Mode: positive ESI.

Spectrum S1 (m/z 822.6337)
[124.9998,43] / [146.9827,148] / [184.0728,999] / [185.0737,71] / [571.4661,55] / [695.4528,51] / [754.5383,97] / [755.5399,77] / [766.5801,46] (C44H81NO7P+ (C4H8 lost)) / [780.5569,77] / [818.6069,51] / [819.6010,144] / [820.6140,93] / [822.6382,221] (C48H89NO7P+ precursor)
Ion C48H89NO7P+, likely [M+H]+ of C48H88NO7P; structure open. Class: Glycerophospholipids. Confidence 0.92. tR 16.8 min.

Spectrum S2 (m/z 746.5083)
[107.0887,103] / [120.9675,164] (C2H2O4P+) / [146.9815,76] / [184.0711,474] / [200.9510,158] / [266.2865,68] (C18H36N+) / [279.2639,107] (C17H36NaO+) / [385.2663,90] / [417.2331,93] (C19H39NaO6P+) / [463.2159,87] / [464.2299,75] / [607.4884,99] / [725.5540,156] / [746.5074,999] (C41H74NNaO7P+ precursor)
Ion formula C41H74NNaO7P+; adduct and structure open. Another ion of the same compound would help confirm this. Confidence 0.97. tR 14.2 min.

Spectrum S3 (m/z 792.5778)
[146.9821,145] / [184.0724,999] / [185.0765,134] / [186.0797,128] / [198.9729,322] / [265.2514,112] (C18H33O+) / [339.2874,139] (C21H39O3+) / [603.5349,868] (C39H71O4+) / [604.5339,364] / [605.5397,120] / [655.5775,126] (C40H80O4P+) / [782.5602,142] / [789.6071,208] / [790.5990,118]
Ion formula C42H83NO10P+; adduct and structure open. Class: Glycerophospholipids. Confidence 0.92. tR 13.3 min.

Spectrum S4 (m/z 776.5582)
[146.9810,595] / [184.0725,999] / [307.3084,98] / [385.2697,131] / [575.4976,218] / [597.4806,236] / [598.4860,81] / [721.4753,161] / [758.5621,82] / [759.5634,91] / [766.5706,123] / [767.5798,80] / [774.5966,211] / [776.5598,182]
Ion formula C45H79NO7P+; adduct and structure open. Class: Glycerophospholipids. Confidence 0.94. tR 17.0 min.

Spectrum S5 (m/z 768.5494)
[124.9998,56] / [146.9824,151] / [164.0120,52] / [184.0719,999] / [185.0747,141] / [625.5165,69] / [626.5143,56] / [725.5518,102] (C42H78O7P+ (HNCO lost)) / [726.5617,90] / [752.5400,70] / [761.6013,55] / [764.5604,120] / [765.5561,209] / [766.5607,168]
Ion C43H79NO8P+, likely [M+H]+ of C43H78NO8P; structure open. Class: Glycerophospholipids. Confidence 0.98. tR 15.4 min.

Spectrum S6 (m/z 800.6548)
[125.0017,94] / [146.9803,471] / [184.0716,999] / [185.0735,220] / [313.2723,142] (C19H37O3+) / [314.2745,99] / [599.5005,163] / [621.4832,556] (C34H70O7P+) / [622.4766,100] (C33H69NO7P+) / [745.4736,156] / [796.6221,152] / [797.6276,127] / [798.6231,154] / [800.6543,121] (C46H91NO7P+ precursor)
Lipid PC O-38:2 (C46H90NO7P, [M+H]+); chains and positions are not fixed. Confidence 0.92. tR 15.8 min.

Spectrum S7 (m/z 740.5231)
[105.0676,67] / [107.0865,42] (C8H11+) / [109.1038,51] / [119.0863,102] (C9H11+) / [184.0685,45] / [313.2712,218] (C19H37O3+) / [314.2720,65] / [331.2784,60] / [367.2840,52] (C22H39O4+) / [553.5057,46] / [599.5022,999] (C39H67O4+) / [600.5060,365] / [601.5087,134] / [740.5247,461] (C41H75NO8P+ precursor)
Level 3: PE 36:4 | C41H74NO8P | [M+H]+. Only the total of carbons and double bonds is known. tR 13.4 min.

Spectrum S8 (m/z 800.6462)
[146.9809,563] / [184.0710,999] / [185.0747,299] / [313.2733,269] (C19H37O3+) / [478.3168,103] / [542.4966,75] / [599.5046,269] / [621.4818,381] (C34H70O7P+) / [622.4879,255] / [745.4766,250] / [783.5480,81] / [796.6135,142] / [797.6223,137] / [798.6233,122]
Lipid PC O-38:2 (C46H90NO7P, [M+H]+); chains and positions are not fixed. Confidence 0.92. tR 15.6 min.

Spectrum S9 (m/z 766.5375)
[184.0722,531] / [185.0716,147] / [339.2862,229] (C21H39O3+) / [340.2856,129] (C20H38NO3+) / [577.5137,577] / [578.5175,287] / [625.5179,999] (C41H69O4+) / [626.5182,568] / [627.5209,277] / [762.4995,233] / [762.5923,234] / [763.5047,226] / [763.5912,144] / [766.5369,593] (C43H77NO8P+ precursor)
Ion formula C43H77NO8P+; adduct and structure open. Class: Glycerophospholipids. Confidence 0.96. tR 13.5 min.

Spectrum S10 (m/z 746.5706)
[124.9984,45] / [146.9812,66] / [184.0721,999] / [185.0756,78] / [387.2924,41] / [571.4714,49] / [573.4771,42] / [605.5472,118] (C39H73O4+) / [606.5511,74] / [732.5515,181] (C40H79NO8P+ (CH2 lost)) / [733.5574,92] / [734.5550,55] / [744.5863,92] / [746.5733,100] (C41H81NO8P+ precursor)
Ion formula C41H81NO8P+; adduct and structure open. Class: Glycerophospholipids. Confidence 0.98. tR 16.5 min.

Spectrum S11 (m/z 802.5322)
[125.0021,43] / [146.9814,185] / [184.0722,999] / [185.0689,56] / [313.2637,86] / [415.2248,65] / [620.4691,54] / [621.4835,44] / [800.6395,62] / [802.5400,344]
Ion formula C44H78NNaO8P+; adduct and structure open. Class: Glycerophospholipids. Another ion of the same compound would help confirm this. Confidence 0.94. tR 13.4 min.

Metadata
Species: Homo sapiens
Instrument: maXis
Preparation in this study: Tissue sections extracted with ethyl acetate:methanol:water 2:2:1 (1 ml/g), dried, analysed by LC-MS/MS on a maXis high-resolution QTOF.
Sample: extract: ethyl acetate:methanol:water 2:2:1; clinical group: cystic fibrosis; material: lung tissue
Data set: Cystic Fibrosis Human lung tissue
